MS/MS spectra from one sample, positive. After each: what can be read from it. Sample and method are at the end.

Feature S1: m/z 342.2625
60.0803 106 C3H10N+
85.0276 999 C4H5O2+
144.1009 29
163.1472 21
181.1577 21
283.1893 45 C16H27O4+ (C3H9N lost)
342.2627 155 C19H36NO4+ (precursor)
Interpretation: Fragments are those of a acylcarnitine. Mass fits CAR 12:1, C19H35NO4, as [M+H]+. The chain is known only by its carbons and double bonds. tR 12.4 min.

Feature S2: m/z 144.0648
55.0174 50 C3H3O+ (C3H7NO2 lost)
55.0538 142 C4H7+ (C2H3NO3 lost)
56.0491 471 C3H6N+ (C3H4O3 lost)
57.0330 50 C3H5O+ (C3H5NO2 lost)
58.0647 58 C3H8N+ (C3H2O3 lost)
60.0439 78 C2H6NO+ (C4H4O2 lost)
68.0490 96 C4H6N+ (C2H4O3 lost)
69.0693 523 C5H9+ (CHNO3 lost)
70.0646 649 C4H8N+ (C2H2O3 lost)
74.0594 48 C3H8NO+ (C3H2O2 lost)
80.0487 53 C5H6N+ (CH2O2 + H2O lost)
81.0328 53 C5H5O+ (CH5NO2 lost)
84.0437 203 C4H6NO+ (C2H4O2 lost)
84.0800 98
86.0594 75 C4H8NO+ (C2H2O2 lost)
86.0958 136
88.0386 609 C3H6NO2+ (C3H4O lost)
96.0437 109 C5H6NO+ (CH4O2 lost)
98.0593 999 C5H8NO+ (CH2O2 lost)
98.0957 641
111.9845 102
115.0535 183
116.0612 93
116.1062 138
126.0542 111 C6H8NO2+ (H2O lost)
129.0679 52
129.9948 258
144.0650 323 C6H10NO3+ (precursor)
Interpretation: Ion formula C6H10NO3+; adduct and structure open. Confidence 0.98. tR 12.1 min.

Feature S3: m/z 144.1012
53.0383 50 C4H5+ (C3H9NO2 lost)
55.0539 129 C4H7+ (C3H7NO2 lost)
56.0491 414 C3H6N+ (C4H8O2 lost)
57.0332 48 C3H5O+ (C4H9NO lost)
58.0648 49 C3H8N+ (C4H6O2 lost)
60.0440 77 C2H6NO+ (C5H8O lost)
68.0490 78 C4H6N+ (C3H8O2 lost)
69.0693 490 C5H9+ (C2H5NO2 lost)
70.0646 600 C4H8N+ (C3H6O2 lost)
80.0488 45 C5H6N+ (C2H8O2 lost)
81.0329 51 C5H5O+ (C2H9NO lost)
84.0438 184 C4H6NO+ (C3H8O lost)
84.0802 70 C5H10N+ (C2H4O2 lost)
86.0593 77 C4H8NO+ (C3H6O lost)
86.0958 150 C5H12N+ (C2H2O2 lost)
88.0387 560 C3H6NO2+ (C4H8 lost)
89.0378 48
96.0437 81 C5H6NO+ (C2H8O lost)
98.0593 999 C5H8NO+ (C2H6O lost)
98.0957 557 C6H12N+ (CH2O2 lost)
111.9844 109
115.0535 203
116.0611 122
116.1062 107 C6H14NO+ (CO lost)
117.0692 51
126.0542 103
129.9949 221
144.1009 127 C7H14NO2+ (precursor)
Interpretation: Ion formula C7H14NO2+; adduct and structure open. Confidence 0.99. tR 12.1 min.

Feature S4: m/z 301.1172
182.0958 23
198.0780 22
199.1224 47 C13H15N2+
210.0905 67 C14H12NO+ (C2H5NO3 lost)
211.0859 23
212.0938 67
213.1015 65 C13H13N2O+ (C3H4O3 lost)
226.0729 47
227.0805 66 C13H11N2O2+ (C3H6O2 lost)
227.1170 305 C14H15N2O+ (C2H2O3 lost)
237.1012 27
238.0853 29
240.0884 147 C14H12N2O2+•
241.0962 265 C14H13N2O2+ (C2H4O2 lost)
255.1118 999 C15H15N2O2+ (CH2O2 lost)
283.1066 169 C16H15N2O3+ (H2O lost)
301.1169 40 C16H17N2O4+ (precursor)
Interpretation: Likely formula C16H16N2O4 ([M+H]+, ion C16H17N2O4+). Confidence 0.84. tR 12.1 min.

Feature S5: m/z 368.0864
65.0384 55
92.0491 999
94.0648 30
122.0596 566
137.0468 38
138.0545 69
140.0702 181
152.0701 776
154.0317 26
170.0809 61
184.0422 612
185.0517 90 C8H7F2N2O+
320.0838 25 C15H15FN3O2S+ (CHFO lost)
334.0992 25
335.1070 61
368.0867 392 C16H16F2N3O3S+ (precursor)
Interpretation: [M+H]+, C16H15F2N3O3S, COc1ccnc(CSc2nc3cc(OC(F)F)ccc3[nH]2)c1OC, Pantoprazole sulfide [level 2]. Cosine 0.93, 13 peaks. tR 12.2 min.

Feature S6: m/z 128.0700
55.0538 55 C4H7+ (C2H3NO2 lost)
67.0411 21
68.0490 30
70.0646 999 C4H8N+ (C2H2O2 lost)
82.0645 161 C5H8N+ (CH2O2 lost)
83.0723 49
100.0750 665 C5H10NO+ (CO lost)
102.0457 33
110.0593 22
128.0703 130 C6H10NO2+ (precursor)
Interpretation: Ion formula C6H10NO2+; adduct and structure open. Possibly formed in the source. Confidence 0.99. tR 12.3 min.

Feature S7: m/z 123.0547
53.0383 96 C4H5+ (C2H2N2O lost)
55.0539 66
58.9323 35
59.9298 43
60.9377 52
67.0537 134
78.0333 67 C5H4N+ (CH3NO lost)
78.9481 22
79.0537 65
80.0489 925 C5H6N+ (HNCO lost)
81.0693 128
93.0692 21
95.0153 23
95.0485 50
95.0849 56
96.0438 234 C5H6NO+ (HCN lost)
105.0692 24
106.0280 32 C6H4NO+ (NH3 lost)
106.9428 34
108.0563 37
108.9585 21
109.0309 30
123.0546 999 C6H7N2O+ (precursor)
Interpretation: Level 3: C6H6N2O | [M+H]+ | Nicotinamide or isomer | NC(=O)c1cccnc1 Ambiguous: Isonicotinamide (NC(=O)c1ccncc1) fits too. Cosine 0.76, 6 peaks. tR 12.4 min.

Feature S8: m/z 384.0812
97.0645 37
107.0727 92
108.0760 59
109.0645 34
138.0546 999
139.0580 621
152.0703 31
153.0778 196
154.0815 155
168.0653 40
169.0686 37
170.0809 33
171.0842 29
200.0373 403 C5H11FNO4S+
201.0403 386
215.0081 29
216.0110 27
Interpretation: Formula C16H15F2N3O4S, ion [M+H]+. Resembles Pantoprazole (O(c1ccc2nc(S(=O)Cc3nccc(OC)c3OC)[nH]c2c1)C(F)F) but not peak for peak; possibly an isomer. (Organoheterocyclic compounds > Benzimidazoles). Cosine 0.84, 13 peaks. tR 12.2 min.

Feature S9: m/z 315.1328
55.0174 22
57.0331 23
60.0803 98 C3H10N+
69.0693 48 C5H9+
73.0279 23
81.0693 22
85.0277 999 C4H5O2+
86.0311 298
144.1010 22
153.1267 37
154.1300 57
215.1172 111 C13H15N2O+
255.1118 25
256.1617 85
269.1275 58 C16H17N2O2+ (CH2O2 lost)
301.0594 39
315.1339 62 C17H19N2O4+ (precursor)
Interpretation: Ion formula C17H19N2O4+; adduct and structure open. Confidence 0.96. tR 12.3 min.

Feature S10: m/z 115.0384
55.0175 999 C3H3O+ (C2H4O2 lost)
55.0538 62
57.0331 71 C3H5O+ (C2H2O2 lost)
59.0487 191 C3H7O+ (C2O2 lost)
63.0225 59
65.0381 150
69.0330 87 C4H5O+ (CH2O2 lost)
69.0694 81
70.0646 29
73.0643 21
87.0434 274 C4H7O2+ (CO lost)
89.0379 343
97.0642 40
115.0383 345 C5H7O3+ (precursor)
Interpretation: Likely formula C5H6O3 ([M+H]+, ion C5H7O3+). Confidence 0.92. tR 12.2 min.
Possible structures for C5H6O3 [M+H]+ (probability): CC1=C(O)C(=O)CO1, p=7%; 2-methoxy-2H-furan-5-one, COC1C=CC(=O)O1, p=4%; 3-methoxy-2(5h)-furanone, COC1=CCOC1=O, p=4%; 4-Methoxy-2(5H)-furanone, COC1=CC(=O)OC1, p=4%; something else, p=81%

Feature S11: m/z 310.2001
57.0695 26
60.0803 87 C3H10N+
67.0537 107 C5H7+
81.0693 89 C6H9+
85.0277 999 C4H5O2+
86.0310 41
87.0319 25
93.0691 45 C7H9+
123.1160 365 C9H15+
144.1011 31
151.1108 44 C10H15O+
253.1425 111 C14H21O4+ (C3H7N lost)
283.0298 45
299.0607 147
Interpretation: Ion formula C17H28NO4+; adduct and structure open. Class: Fatty Acyls. Confidence 0.97. tR 12.1 min.

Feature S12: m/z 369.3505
55.0539 130 C4H7+
57.0695 287 C4H9+
67.0537 195 C5H7+
69.0693 297 C5H9+
71.0849 214 C5H11+
81.0692 493 C6H9+
83.0849 278 C6H11+
93.0692 184 C7H9+
95.0848 601 C7H11+
97.1004 151 C7H13+
105.0692 250 C8H9+
107.0847 245 C8H11+
109.1004 609 C8H13+
119.0847 207 C9H11+
121.1003 310 C9H13+
123.1160 171 C9H15+
133.1004 287 C10H13+
135.1160 561 C10H15+
147.1160 699 C11H15+
149.1317 223 C11H17+
159.1158 133 C12H15+
161.1316 643 C12H17+
175.1473 253 C13H19+
193.1190 345
201.1628 140 C15H21+
215.1788 253 C16H23+
243.2097 128 C18H27+
369.3503 999 C27H45+ (precursor)
Interpretation: Ion formula C27H45+; adduct and structure open. Class: Steroids and steroid derivatives. Confidence 1.00. tR 12.1 min.

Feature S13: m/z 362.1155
93.0692 73 C7H9+
120.0800 441 C8H10N+
136.0749 184 C8H10NO+
148.0621 21
149.0701 654 C8H9N2O+
150.0905 562 C9H12NO+
151.0983 256 C9H13NO+•
166.0855 222 C9H12NO2+
167.0264 38
168.1011 999 C9H14NO2+
182.1167 27
195.0215 380
214.0524 161 C9H12NO3S+
266.1280 31
268.1075 44
283.1308 84
298.1540 432 C17H20N3O2+ (O2S lost)
362.1164 470 C17H20N3O4S+ (precursor)
Interpretation: C17H19N3O4S, [M+H]+: Omeprazole sulfone or an isomer (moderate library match). COc1ccc2[nH]c(S(=O)(=O)Cc3ncc(C)c(OC)c3C)nc2c1. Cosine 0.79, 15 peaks. tR 12.3 min.

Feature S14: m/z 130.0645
77.0383 5 C6H5+ (C3H3N lost)
84.0438 5
84.0802 17
94.0406 6
95.0485 135
102.0458 12
103.0536 214 C8H7+ (HCN lost)
105.0441 35
128.0488 29
130.0643 999 C9H8N+ (precursor)
Interpretation: Putatively Quinoline (C9H7N, [M+H]+): c1ccc2ncccc2c1 Could also be Isoquinoline (c1ccc2cnccc2c1). (Organoheterocyclic compounds > Quinolines and derivatives). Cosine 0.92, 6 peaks. tR 12.2 min.

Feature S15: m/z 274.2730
55.0541 71 C4H7+
56.9646 196
57.0697 580 C4H9+
58.0730 162
70.0648 630
71.0682 148
71.0852 187 C5H11+
72.0886 78
81.0695 75 C6H9+
85.1009 57 C6H13+
88.0752 999
89.0726 47
89.0787 285
91.0538 103
93.0695 49 C7H9+
102.0908 230
103.0942 124
105.0696 78
106.0858 579
107.0891 162
119.0850 52
129.0694 108
144.0439 254
145.1006 51
158.9757 872
193.0538 52
231.2504 61
257.2660 625
Interpretation: Ion formula C16H36NO2+; adduct and structure open. Confidence 0.99. tR 12.4 min.

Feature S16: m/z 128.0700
55.0412 24
55.0539 67 C4H7+ (C2H3NO2 lost)
57.0443 22
67.0411 31
68.0490 36
70.0646 999 C4H8N+ (C2H2O2 lost)
80.0489 27
82.0645 209 C5H8N+ (CH2O2 lost)
83.0723 58
100.0750 680 C5H10NO+ (CO lost)
110.0593 24
128.0701 177 C6H10NO2+ (precursor)
Interpretation: Ion formula C6H10NO2+; adduct and structure open. Confidence 0.99. tR 12.1 min.

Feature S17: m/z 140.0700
53.0382 122 C4H5+ (C3H5NO2 lost)
55.0175 70 C3H3O+ (C4H7NO lost)
55.0538 69 C4H7+ (C3H3NO2 lost)
56.0491 51 C3H6N+ (C4H4O2 lost)
65.0381 46 C5H5+ (C2H5NO2 lost)
67.0537 168 C5H7+ (C2H3NO2 lost)
68.0489 115 C4H6N+ (C3H4O2 lost)
69.0329 53 C4H5O+ (C3H5NO lost)
69.0442 60
70.0646 79 C4H8N+ (C3H2O2 lost)
80.0488 218 C5H6N+ (C2H4O2 lost)
82.0646 52 C5H8N+ (C2H2O2 lost)
84.0437 33
84.0802 53 C5H10N+ (C2O2 lost)
93.0569 41
94.0644 999 C6H8N+ (CH2O2 lost)
95.0484 62 C6H7O+ (CH3NO lost)
96.0437 95 C5H6NO+ (C2H4O lost)
98.0593 58 C5H8NO+ (C2H2O lost)
108.0436 344 C6H6NO+ (CH4O lost)
110.0593 47 C6H8NO+ (CH2O lost)
112.0386 37
112.0749 111 C6H10NO+ (CO lost)
122.0593 266 C7H8NO+ (H2O lost)
125.0465 57
126.0541 124 C6H8NO2+ (CH2 lost)
138.0541 176
140.0697 363 C7H10NO2+ (precursor)
Interpretation: Ion formula C7H10NO2+; adduct and structure open. Confidence 1.00. tR 12.2 min.

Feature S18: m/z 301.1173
69.0693 38
85.0274 131 C4H5O2+
86.0306 64
87.0315 41
111.1152 26
112.0739 20
136.0745 29
162.0533 111 C9H8NO2+
172.1110 23
186.0892 39
200.0698 23
200.1052 68 C13H14NO+
214.0840 58 C13H12NO2+ (C3H5NO2 lost)
228.0629 38
228.0993 126
228.1205 30
241.0918 69
242.0762 33
242.1005 78
256.0942 999 C15H14NO3+ (CH3NO lost)
274.1055 43 C15H16NO4+ (HCN lost)
284.0852 29
Interpretation: Ion formula C16H17N2O4+; adduct and structure open. Confidence 0.96. tR 12.2 min.

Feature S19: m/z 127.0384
53.0382 290 C4H5+ (C2H2O3 lost)
55.0175 505 C3H3O+ (C3H4O2 lost)
55.0539 44 C4H7+ (C2O3 lost)
57.0331 72 C3H5O+ (C3H2O2 lost)
57.0694 12
62.9286 30
67.0174 15
67.0537 29
69.0330 19
71.0123 12
71.0486 176 C4H7O+ (C2O2 lost)
77.0381 14
79.0537 44
81.0329 130 C5H5O+ (CH2O2 lost)
81.0521 18
81.0693 80
83.0597 11
84.0437 12
85.0278 22 C4H5O2+ (C2H2O lost)
85.0641 19
95.0484 44
96.0075 12
98.9835 223
99.0433 59 C5H7O2+ (CO lost)
109.0277 73 C6H5O2+ (H2O lost)
109.0639 15
113.0182 27
127.0382 999 C6H7O3+ (precursor)
Interpretation: Ion formula C6H7O3+; adduct and structure open. Confidence 1.00. tR 12.3 min.

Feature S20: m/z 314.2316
60.0803 101 C3H10N+
85.0277 999 C4H5O2+
144.1013 23
155.1424 25
257.1741 41
Interpretation: Ion formula C17H32NO4+; adduct and structure open. Class: Fatty Acyls. Confidence 1.00. tR 12.3 min.

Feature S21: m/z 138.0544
53.0382 28 C4H5+ (C3H3NO2 lost)
55.0175 6
55.0539 14 C4H7+ (C3HNO2 lost)
56.0491 7
65.0381 40 C5H5+ (C2H3NO2 lost)
67.0174 46 C4H3O+ (C3H5NO lost)
67.0412 31
67.0538 8
68.0490 13 C4H6N+ (C3H2O2 lost)
69.0330 38 C4H5O+ (C3H3NO lost)
70.0282 12 C3H4NO+ (C4H4O lost)
78.0334 8
80.0489 61 C5H6N+ (C2H2O2 lost)
82.0645 54 C5H8N+ (C2O2 lost)
92.0489 144 C6H6N+ (CH2O2 lost)
94.0281 29 C5H4NO+ (C2H4O lost)
94.0646 12 C6H8N+ (CO2 lost)
95.0359 14
96.0438 31 C5H6NO+ (C2H2O lost)
108.0438 60 C6H6NO+ (CH2O lost)
109.0516 24
110.0594 277 C6H8NO+ (CO lost)
111.9846 7
112.0387 23 C5H6NO2+ (C2H2 lost)
120.0438 15 C7H6NO+ (H2O lost)
129.9952 9
136.0388 167
138.0543 999 C7H8NO2+ (precursor)
Interpretation: Ion formula C7H8NO2+; adduct and structure open. Confidence 1.00. tR 12.2 min.

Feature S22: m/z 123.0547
53.0382 85 C4H5+ (C2H2N2O lost)
55.0539 23
58.9322 26
59.9298 20
67.0537 57
78.0333 20 C5H4N+ (CH3NO lost)
79.0537 22
80.0489 893 C5H6N+ (HNCO lost)
81.0692 35
95.0485 28
95.0848 25
96.0437 294 C5H6NO+ (HCN lost)
106.0280 29 C6H4NO+ (NH3 lost)
123.0545 999 C6H7N2O+ (precursor)
Interpretation: Level 2: Nicotinamide | C6H6N2O | [M+H]+ | NC(=O)c1cccnc1. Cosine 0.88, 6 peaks. tR 12.2 min.

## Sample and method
Organism or sample type: Homo sapiens
Acquired on: Orbitrap Fusion Lumos
Preparation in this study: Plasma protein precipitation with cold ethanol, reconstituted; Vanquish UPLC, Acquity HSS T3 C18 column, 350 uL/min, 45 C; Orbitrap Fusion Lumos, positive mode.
This injection: group: suite 1 material C; extract: cold ethanol protein precipitation; material: plasma (NIST RM 8231 suite); method: C18 HSS T3, positive mode
Dataset: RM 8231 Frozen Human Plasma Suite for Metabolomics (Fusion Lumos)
